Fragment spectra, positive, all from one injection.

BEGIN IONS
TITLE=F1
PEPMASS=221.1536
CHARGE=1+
55.055 4 C4H7+
69.070 4 C5H9+
79.054 6 C6H7+
81.070 18 C6H9+
85.065 7 C5H9O+
93.070 17 C7H9+
95.086 9 C7H11+
101.060 5 C5H9O2+
105.070 17 C8H9+
107.086 38 C8H11+
109.065 5 C7H9O+
119.086 18 C9H11+
121.101 7 C9H13+
127.075 8 C7H11O2+ loss of C7H10
133.101 10 C10H13+ loss of C4H8O2
143.086 8 C11H11+ loss of C3H10O2
147.081 6 C10H11O+ loss of C4H10O
156.970 6
159.117 17 C12H15+ loss of C2H6O2
161.097 5 C11H13O+ loss of C3H8O
161.132 100 C12H17+ loss of C2H4O2
162.136 6
165.091 8 C10H13O2+ loss of C4H8
175.112 6 C12H15O+ loss of C2H6O
175.148 13 C13H19+ loss of CH2O2
185.132 21 C14H17+ loss of 2 H2O
203.143 34 C14H19O+ loss of H2O
221.154 50 C14H21O2+ (precursor)
END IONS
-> The ion is C14H21O2+. Observed at 5.2 min.

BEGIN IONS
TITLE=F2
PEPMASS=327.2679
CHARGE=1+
81.070 7 C6H9+
93.070 3 C7H9+
95.086 7 C7H11+
105.070 6 C8H9+
107.086 7 C8H11+
119.085 8 C9H11+
121.101 3 C9H13+
133.101 5 C10H13+
135.117 5 C10H15+
145.101 4 C11H13+
147.117 26 C11H15+
149.133 15 C11H17+
159.117 9 C12H15+
161.133 43 C12H17+
162.136 3
163.148 6 C12H19+
173.133 3 C13H17+
175.148 6 C13H19+
185.133 6 C14H17+
187.149 3 C14H19+
199.148 9 C15H19+
201.164 22 C15H21+
213.163 5
215.180 22 C16H23+
227.179 3 C17H23+
309.257 44 C23H33+ loss of H2O
310.261 7
327.268 100 C23H35O+ (precursor)
END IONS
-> The ion is C23H35O+. Observed at 5.2 min.
Candidates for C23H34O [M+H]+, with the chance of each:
C=C1C=CCC23CCC4C(CCC5CC(O)CCC54C)C2CCC13 (0.07)
C#CC(C)C1CCC2C3CC=C4CC(O)CCC4(C)C3CCC12C (0.06)
CC1CC(O)CC2CCC3=C4CCC5CCCCC5C4=CCC3C12 (0.03)
none of these (0.84)

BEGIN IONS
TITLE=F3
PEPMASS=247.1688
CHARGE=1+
55.055 6 C4H7+
59.050 6 C3H7O+
81.070 11 C6H9+
93.070 6 C7H9+
95.086 11 C7H11+
105.070 14 C8H9+
107.086 11 C8H11+
119.086 37 C9H11+
121.101 7 C9H13+
133.101 43 C10H13+
145.101 13 C11H13+
147.117 13 C11H15+
159.080 6 C11H11O+ loss of C5H12O
185.132 10 C14H17+ loss of C2H6O2
187.148 68 C14H19+ loss of C2H4O2
201.164 11 C15H21+ loss of CH2O2
211.149 25 C16H19+ loss of 2 H2O
224.124 6
229.159 24 C16H21O+ loss of H2O
247.169 100 C16H23O2+ (precursor)
END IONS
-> The ion is C16H23O2+. Observed at 5.2 min.

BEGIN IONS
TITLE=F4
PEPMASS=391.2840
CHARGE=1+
81.070 20 C6H9+
93.070 9 C7H9+
95.086 16 C7H11+
105.070 25 C8H9+
107.086 12 C8H11+
109.102 8 C8H13+
119.085 12 C9H11+
121.101 14 C9H13+
131.086 10 C10H11+
133.101 25 C10H13+
135.117 15 C10H15+
145.101 19 C11H13+
147.117 18 C11H15+
149.133 9 C11H17+
159.117 73 C12H15+
161.132 16 C12H17+
173.133 19 C13H17+
177.128 8 C12H17O+
185.132 12 C14H17+
199.148 15 C15H19+
213.164 14 C16H21+
319.240 9
337.252 19 C24H33O+ loss of 3 H2O
355.263 97 C24H35O2+ loss of 2 H2O
356.267 11
373.274 100 C24H37O3+ loss of H2O
374.276 14
391.283 9 C24H39O4+ (precursor)
END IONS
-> Ion C24H39O4+, likely [M+H]+ of C24H38O4; structure open. Likely class: Steroids and steroid derivatives. Observed at 5.2 min.
Candidates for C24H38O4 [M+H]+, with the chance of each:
CC(CCC(=O)O)C1CCC2C3CC(=O)C4CC(O)CCC4(C)C3CCC12C (0.09)
3beta,7beta-Dihydroxychol-5-en-24-oic Acid, CC(CCC(=O)O)C1CCC2C3C(O)C=C4CC(O)CCC4(C)C3CCC12C (0.05)
none of these (0.86)

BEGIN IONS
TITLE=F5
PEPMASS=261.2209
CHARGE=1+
55.055 4 C4H7+
67.055 14 C5H7+
69.070 4 C5H9+
79.054 11 C6H7+
81.070 19 C6H9+
91.054 8 C7H7+
93.070 19 C7H9+
95.085 19 C7H11+
97.065 4 C6H9O+
105.070 11 C8H9+
107.085 20 C8H11+
109.101 11 C8H13+
119.085 12 C9H11+
121.101 39 C9H13+
131.086 10 C10H11+
133.101 17 C10H13+
135.117 27 C10H15+
145.101 10 C11H13+
147.117 17 C11H15+
149.133 10 C11H17+
159.117 10 C12H15+
161.132 18 C12H17+
173.132 6 C13H17+ loss of C5H12O
175.148 6 C13H19+ loss of C5H10O
187.148 4 C14H19+ loss of C4H10O
201.163 6 C15H21+ loss of C3H8O
243.211 25 C18H27+ loss of H2O
261.221 100 C18H29O+ (precursor)
END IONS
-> The ion is C18H29O+. Observed at 5.3 min.

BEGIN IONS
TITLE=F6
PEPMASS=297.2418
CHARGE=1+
55.055 11 C4H7+
67.055 55 C5H7+
69.070 24 C5H9+
71.050 15 C4H7O+
79.054 13 C6H7+
81.070 84 C6H9+
83.086 23 C6H11+
85.065 11 C5H9O+
93.070 25 C7H9+
95.086 100 C7H11+
97.065 12 C6H9O+
97.101 15 C7H13+
107.085 25 C8H11+
109.101 59 C8H13+
119.086 13 C9H11+
121.101 30 C9H13+
123.117 20 C9H15+
133.101 11 C10H13+
135.117 29 C10H15+
137.133 15 C10H17+
147.117 10 C11H15+
149.132 14 C11H17+
161.133 14 C12H17+
232.929 11
243.211 11 C18H27+ loss of 3 H2O
261.221 27 C18H29O+ loss of 2 H2O
279.232 70 C18H31O2+ loss of H2O
297.240 44 C18H33O3+ (precursor)
END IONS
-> The ion is C18H33O3+. Observed at 5.3 min.

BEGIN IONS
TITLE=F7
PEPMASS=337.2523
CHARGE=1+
81.070 6 C6H9+
93.070 5 C7H9+
95.086 9 C7H11+
107.086 7 C8H11+
119.086 6 C9H11+
131.085 6 C10H11+
143.085 9 C11H11+
145.101 14 C11H13+
147.116 5 C11H15+
157.102 6 C12H13+
159.117 6 C12H15+
171.116 6 C13H15+
183.117 5 C14H15+
199.148 9 C15H19+
209.133 23 C16H17+
211.148 7 C16H19+
223.148 7 C17H19+
225.164 8 C17H21+
227.143 16 C16H19O+
229.159 6 C16H21O+
237.164 11 C18H21+
255.174 17 C18H23O+ loss of C6H10
281.191 5 C20H25O+ loss of C4H8
293.227 9 C22H29+ loss of C2H4O
309.258 17 C23H33+ loss of CO
319.242 36 C24H31+ loss of H2O
320.244 7
337.253 100 C24H33O+ (precursor)
END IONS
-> The ion is C24H33O+. Observed at 5.4 min.

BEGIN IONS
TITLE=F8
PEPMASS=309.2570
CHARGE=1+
81.070 5 C6H9+
83.086 2 C6H11+
93.070 4 C7H9+
95.086 5 C7H11+
105.070 4 C8H9+
107.085 7 C8H11+
109.101 5 C8H13+
119.085 3 C9H11+
121.101 4 C9H13+
133.101 2 C10H13+
135.117 3 C10H15+
145.101 49 C11H13+
146.104 2
147.117 8 C11H15+
149.133 21 C11H17+
159.117 6 C12H15+
161.132 6 C12H17+
163.148 2 C12H19+
173.133 2
175.148 2
185.133 2
187.148 3 C14H19+
199.148 9 C15H19+
201.164 11 C15H21+
213.164 9 C16H21+ loss of C7H12
215.180 12 C16H23+ loss of C7H10
227.179 6 C17H23+ loss of C6H10
309.257 100 C23H33+ (precursor)
END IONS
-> The ion is C23H33+. May be an in-source fragment. Observed at 5.4 min.

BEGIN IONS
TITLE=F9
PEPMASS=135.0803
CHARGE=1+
79.054 14 C6H7+ loss of C3H4O
91.054 17 C7H7+ loss of C2H4O
93.070 5 C7H9+ loss of C2H2O
105.070 16 C8H9+ loss of CH2O
107.086 100 C8H11+ loss of CO
108.089 5
109.065 5 C7H9O+ loss of C2H2
135.080 76 C9H11O+ (precursor)
END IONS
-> Ion C9H11O+, likely [M+H]+ of C9H10O; structure open. Likely class: Benzene and substituted derivatives. Observed at 5.5 min.
Candidates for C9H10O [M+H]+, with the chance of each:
3,4-Dimethylbenzaldehyde, Cc1ccc(C=O)cc1C (0.15)
2,4-Dimethylbenzaldehyde, Cc1ccc(C=O)c(C)c1 (0.07)
3,5-Dimethylbenzaldehyde, Cc1cc(C)cc(C=O)c1 (0.04)
none of these (0.74)

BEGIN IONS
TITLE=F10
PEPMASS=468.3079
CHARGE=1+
86.096 15 C5H12N+
104.107 79 C5H14NO+
125.000 4 C2H6O4P+
184.073 100 C5H15NO4P+
450.297 3
468.309 10 C22H47NO7P+ (precursor)
END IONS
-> Level 3: LPC 14:0 | C22H46NO7P | [M+H]+. The spectrum gives chain length, not branching or attachment site. Observed at 5.6 min.

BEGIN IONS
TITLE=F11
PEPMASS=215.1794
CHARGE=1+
67.055 1 C5H7+
69.070 1 C5H9+
79.054 2 C6H7+
81.070 5 C6H9+
83.086 1 C6H11+
91.054 2 C7H7+
93.070 5 C7H9+
95.086 9 C7H11+
105.070 10 C8H9+
107.086 9 C8H11+
109.101 4 C8H13+
117.070 1 C9H9+ loss of C7H14
119.086 11 C9H11+ loss of C7H12
121.101 9 C9H13+ loss of C7H10
123.117 1 C9H15+ loss of C7H8
131.085 4 C10H11+ loss of C6H12
133.101 13 C10H13+ loss of C6H10
135.117 3 C10H15+ loss of C6H8
145.101 10 C11H13+ loss of C5H10
147.117 3 C11H15+ loss of C5H8
159.117 12 C12H15+ loss of C4H8
173.133 8 C13H17+ loss of C3H6
187.148 3 C14H19+ loss of C2H4
215.180 100 C16H23+ (precursor)
END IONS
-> The ion is C16H23+. Observed at 5.7 min.

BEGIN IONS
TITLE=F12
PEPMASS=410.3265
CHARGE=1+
69.070 20 C5H9+
105.070 28 C8H9+
109.101 45 C8H13+
137.132 22 C10H17+
142.939 27
154.910 20
335.144 39
351.740 22
357.280 100 C24H37O2+ loss of 2 H2O + NH3
410.326 31 C24H44NO4+ (precursor)
END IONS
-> The ion is C24H44NO4+. Likely class: Steroids and steroid derivatives. Observed at 5.7 min.
Candidates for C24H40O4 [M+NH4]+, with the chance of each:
Hyodeoxycholic acid, CC(CCC(=O)O)C1CCC2C3CC(O)C4CC(O)CCC4(C)C3CCC12C (0.29)
Isodeoxycholic acid, CC(CCC(=O)O)C1CCC2C3C(O)CC4CCCCC4(C)C3CC(O)C12C (0.04)
CC(CC(O)(O)C(=O)O)C1CCC2C3CCC4CCCCC4(C)C3CCC12C (0.04)
Deoxycholic acid, CC(CCC(=O)O)C1CCC2C3CCC4CC(O)CCC4(C)C3CC(O)C12C (0.03)
none of these (0.60)

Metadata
Source: Rattus
Mass spectrometer: Q Exactive
Preparation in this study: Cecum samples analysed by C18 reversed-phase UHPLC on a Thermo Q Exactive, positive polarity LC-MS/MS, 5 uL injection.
Material: cecum
Method: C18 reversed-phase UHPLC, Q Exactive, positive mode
Study: SEED - Rat Cecum
